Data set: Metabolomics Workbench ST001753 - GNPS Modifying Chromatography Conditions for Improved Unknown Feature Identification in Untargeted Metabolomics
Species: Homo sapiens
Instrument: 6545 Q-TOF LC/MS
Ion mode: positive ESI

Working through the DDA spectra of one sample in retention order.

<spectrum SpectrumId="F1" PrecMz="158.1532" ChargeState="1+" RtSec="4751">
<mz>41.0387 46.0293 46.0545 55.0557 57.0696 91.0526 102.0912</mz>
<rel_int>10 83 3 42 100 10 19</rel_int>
<ann>"C3H5+" "CH4NO+" "" "" "C4H9+" "" "C5H12NO+"</ann>
</spectrum>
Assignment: Likely formula C9H19NO ([M+H]+, ion C9H20NO+). Confidence 0.96.

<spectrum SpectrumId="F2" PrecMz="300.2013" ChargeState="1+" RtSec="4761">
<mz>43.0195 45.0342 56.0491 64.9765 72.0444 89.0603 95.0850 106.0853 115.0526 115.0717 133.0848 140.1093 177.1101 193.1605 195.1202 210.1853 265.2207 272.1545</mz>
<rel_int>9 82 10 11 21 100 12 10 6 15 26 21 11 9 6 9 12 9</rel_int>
<ann>"" "C2H5O+" "" "" "" "C4H9O2+" "C7H11+" "" "" "" "C6H13O3+" "" "" "" "" "" "" ""</ann>
</spectrum>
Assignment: The ion is C12H30NO7+. Confidence 0.91.

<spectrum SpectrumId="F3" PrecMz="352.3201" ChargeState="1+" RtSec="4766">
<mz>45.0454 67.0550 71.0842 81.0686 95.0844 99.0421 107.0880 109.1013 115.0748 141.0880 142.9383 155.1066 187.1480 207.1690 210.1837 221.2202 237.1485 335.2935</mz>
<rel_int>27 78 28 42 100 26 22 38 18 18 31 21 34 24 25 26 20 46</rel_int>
<ann>"" "C5H7+" "" "" "C7H11+" "" "" "C8H13+" "C6H11O2+" "" "" "C9H15O2+" "C14H19+" "" "C13H24NO+" "" "" "C22H39O2+"</ann>
</spectrum>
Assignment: The ion is C22H42NO2+. Confidence 0.99.

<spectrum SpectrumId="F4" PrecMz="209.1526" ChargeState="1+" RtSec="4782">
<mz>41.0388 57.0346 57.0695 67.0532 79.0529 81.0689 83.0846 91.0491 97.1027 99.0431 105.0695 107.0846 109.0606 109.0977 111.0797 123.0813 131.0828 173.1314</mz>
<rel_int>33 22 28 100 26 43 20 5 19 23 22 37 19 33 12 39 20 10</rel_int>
<ann>"C3H5+" "" "C4H9+" "C5H7+" "" "C6H9+" "C6H11+" "" "" "C5H7O2+" "C8H9+" "C8H11+" "" "" "C7H11O+" "" "" "C13H17+"</ann>
</spectrum>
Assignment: The ion is C13H21O2+. Confidence 0.95.

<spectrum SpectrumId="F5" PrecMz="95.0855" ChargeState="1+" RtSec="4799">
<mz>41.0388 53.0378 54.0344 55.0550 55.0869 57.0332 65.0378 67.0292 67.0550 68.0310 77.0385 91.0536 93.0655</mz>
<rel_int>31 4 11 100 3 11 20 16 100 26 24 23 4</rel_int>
<ann>"C3H5+" "" "" "C4H7+" "" "" "C5H5+" "" "C5H7+" "" "" "" ""</ann>
</spectrum>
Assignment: The ion is C7H11+. Possibly formed in the source. Confidence 1.00.

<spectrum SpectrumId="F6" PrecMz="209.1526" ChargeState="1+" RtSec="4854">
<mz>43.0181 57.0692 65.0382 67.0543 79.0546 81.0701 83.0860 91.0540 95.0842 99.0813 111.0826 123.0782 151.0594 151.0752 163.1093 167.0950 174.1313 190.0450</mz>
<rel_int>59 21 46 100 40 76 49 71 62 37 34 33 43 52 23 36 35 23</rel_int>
<ann>"C2H3O+" "C4H9+" "C5H5+" "C5H7+" "C6H7+" "C6H9+" "C6H11+" "C7H7+" "" "" "" "" "" "C9H11O2+" "" "" "" ""</ann>
</spectrum>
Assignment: The ion is C13H21O2+. Confidence 0.97.
Chance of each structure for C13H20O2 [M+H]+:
- Isobornyl acrylate, C=CC(=O)OC1CC2CCC1(C)C2(C)C: 0.14
- none of these: 0.86

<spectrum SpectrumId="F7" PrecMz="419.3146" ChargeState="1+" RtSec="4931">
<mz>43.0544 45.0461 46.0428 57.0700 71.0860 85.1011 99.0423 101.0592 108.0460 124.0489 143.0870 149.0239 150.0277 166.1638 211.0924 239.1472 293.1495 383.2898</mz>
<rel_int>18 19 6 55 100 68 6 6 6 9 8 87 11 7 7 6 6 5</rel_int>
<ann>"C3H7+" "" "" "C4H9+" "C5H11+" "C6H13+" "" "C5H9O2+" "" "" "" "C8H5O3+" "" "" "" "" "" ""</ann>
</spectrum>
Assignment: Best formula C26H42O4 as [M+H]+; not identified further.

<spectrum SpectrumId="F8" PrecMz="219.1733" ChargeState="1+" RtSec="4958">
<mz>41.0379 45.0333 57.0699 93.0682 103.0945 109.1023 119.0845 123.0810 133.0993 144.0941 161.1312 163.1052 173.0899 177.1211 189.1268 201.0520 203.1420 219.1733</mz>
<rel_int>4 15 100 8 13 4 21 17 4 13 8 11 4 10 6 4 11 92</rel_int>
<ann>"C3H5+" "C2H5O+" "C4H9+" "" "" "" "C9H11+" "C8H11O+" "" "" "C12H17+" "" "" "" "C13H17O+" "" "C14H19O+" "C15H23O+ (precursor)"</ann>
</spectrum>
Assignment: The ion is C15H23O+. Confidence 1.00.
Chance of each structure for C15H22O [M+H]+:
- C=C1C=C(C(C)(C)C)C(=O)C(C(C)(C)C)=C1: 0.08
- 3,5-Di-tert-butylbenzaldehyde, CC(C)(C)c1cc(C=O)cc(C(C)(C)C)c1: 0.05
- none of these: 0.87
